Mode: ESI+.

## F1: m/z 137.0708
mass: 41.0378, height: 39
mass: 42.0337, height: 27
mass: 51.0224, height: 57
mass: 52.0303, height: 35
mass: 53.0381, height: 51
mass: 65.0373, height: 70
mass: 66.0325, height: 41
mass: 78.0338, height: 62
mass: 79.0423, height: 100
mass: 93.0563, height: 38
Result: Ion formula C7H9N2O+; adduct and structure open. Likely class: Pyridines and derivatives. Elutes at 26.5 min.
Fragment ions: 41.0378 C3H5+; 42.0337 C2H4N+; 51.0224 C4H3+; 53.0381 C4H5+; 78.0338 C5H4N+; 79.0423 C5H5N+•; 93.0563 C6H7N+•
Chance of each structure for C7H9N2O [M]+: 1-Methylnicotinamide, C[n+]1cccc(C(N)=O)c1 0.28; 1-methylpyridin-1-ium-4-carboxamide, C[n+]1ccc(C(N)=O)cc1 0.04; none of these 0.68

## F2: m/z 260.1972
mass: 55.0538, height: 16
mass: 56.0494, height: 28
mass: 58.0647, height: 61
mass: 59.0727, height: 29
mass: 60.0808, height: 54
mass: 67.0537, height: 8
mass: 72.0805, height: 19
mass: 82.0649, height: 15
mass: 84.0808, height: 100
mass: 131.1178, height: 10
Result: Ion formula C12H26N3O3+; adduct and structure open. Elutes at 23.8 min.
Fragment ions: 55.0538 C4H7+; 56.0494 C3H6N+; 58.0647 C3H8N+; 60.0808 C3H10N+; 67.0537 C5H7+; 72.0805 C4H10N+; 82.0649 C5H8N+; 84.0808 C5H10N+; 131.1178 C6H15N2O+
Chance of each structure for C12H26N3O3 [M]+: CC(C(=O)NCCCCC(N)C(=O)O)[N+](C)(C)C (in silico) 0.07; CC(C(=O)NC(CCCCN)C(=O)O)[N+](C)(C)C (in silico) 0.07; none of these 0.86

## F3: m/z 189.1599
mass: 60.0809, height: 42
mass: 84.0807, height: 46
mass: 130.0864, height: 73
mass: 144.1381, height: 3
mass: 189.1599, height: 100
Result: Ion formula C9H21N2O2+; adduct and structure open. Likely class: Carboxylic acids and derivatives. Elutes at 23.5 min.
Fragment ions: 60.0809 C3H10N+; 84.0807 C5H10N+; 130.0864 C6H12NO2+; 144.1381 C8H18NO+; 189.1599 precursor

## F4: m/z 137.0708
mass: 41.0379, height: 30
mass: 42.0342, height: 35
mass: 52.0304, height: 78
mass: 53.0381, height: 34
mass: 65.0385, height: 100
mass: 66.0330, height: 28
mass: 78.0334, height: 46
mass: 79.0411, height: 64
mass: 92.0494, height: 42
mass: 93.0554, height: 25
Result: Ion formula C7H9N2O+; adduct and structure open. Likely class: Pyridines and derivatives. Elutes at 26.0 min.
Fragment ions: 41.0379 C3H5+; 42.0342 C2H4N+; 53.0381 C4H5+; 65.0385 C5H5+; 66.0330 C4H4N+; 78.0334 C5H4N+; 79.0411 C5H5N+•; 92.0494 C6H6N+
Chance of each structure for C7H9N2O [M]+: 1-Methylnicotinamide, C[n+]1cccc(C(N)=O)c1 0.28; 1-methylpyridin-1-ium-4-carboxamide, C[n+]1ccc(C(N)=O)cc1 0.04; none of these 0.68

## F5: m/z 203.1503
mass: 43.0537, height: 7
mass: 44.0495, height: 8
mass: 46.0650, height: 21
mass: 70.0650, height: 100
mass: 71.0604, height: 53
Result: Ion C8H19N4O2+, likely [M+H]+ of C8H18N4O2; structure open. Likely class: Carboxylic acids and derivatives. Elutes at 23.0 min.
Fragment ions: 43.0537 C3H7+; 44.0495 C2H6N+; 46.0650 C2H8N+; 70.0650 C4H8N+; 71.0604 C3H7N2+
Chance of each structure for C8H18N4O2 [M+H]+: CN(C)NC=NC(CCCN)C(=O)O 0.07; N,N-dimethylarginine, [H]N=C(NCCCC(N)C(=O)O)N(C)C 0.05; none of these 0.88

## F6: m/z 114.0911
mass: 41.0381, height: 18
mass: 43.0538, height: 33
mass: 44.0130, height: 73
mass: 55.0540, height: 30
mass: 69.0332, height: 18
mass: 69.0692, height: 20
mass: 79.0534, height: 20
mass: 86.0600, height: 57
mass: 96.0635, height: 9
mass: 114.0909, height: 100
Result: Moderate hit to Caprolactam, C1(=O)CCCCCN1; C6H11NO as [M+H]+. The formula is firmer than the structure. Alternative with the same formula: Cyclohexanone oxime (ON=C1CCCCC1). Class: Organoheterocyclic compounds > Lactams. Elutes at 29.6 min.
Fragment ions: 41.0381 C3H5+; 43.0538 C3H7+; 44.0130 CH2NO+; 55.0540 C4H7+; 69.0692 C5H9+; 79.0534 C6H7+; 114.0909 precursor

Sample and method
Organism: Mus musculus
Acquired on: Agilent 6545 series quadrupole
Preparation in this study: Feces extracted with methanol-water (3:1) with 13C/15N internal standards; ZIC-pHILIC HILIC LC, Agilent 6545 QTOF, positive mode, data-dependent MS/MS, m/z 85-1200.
Material: feces
Strain: C57BL/6
Mouse group: B
Time: day 14
Study: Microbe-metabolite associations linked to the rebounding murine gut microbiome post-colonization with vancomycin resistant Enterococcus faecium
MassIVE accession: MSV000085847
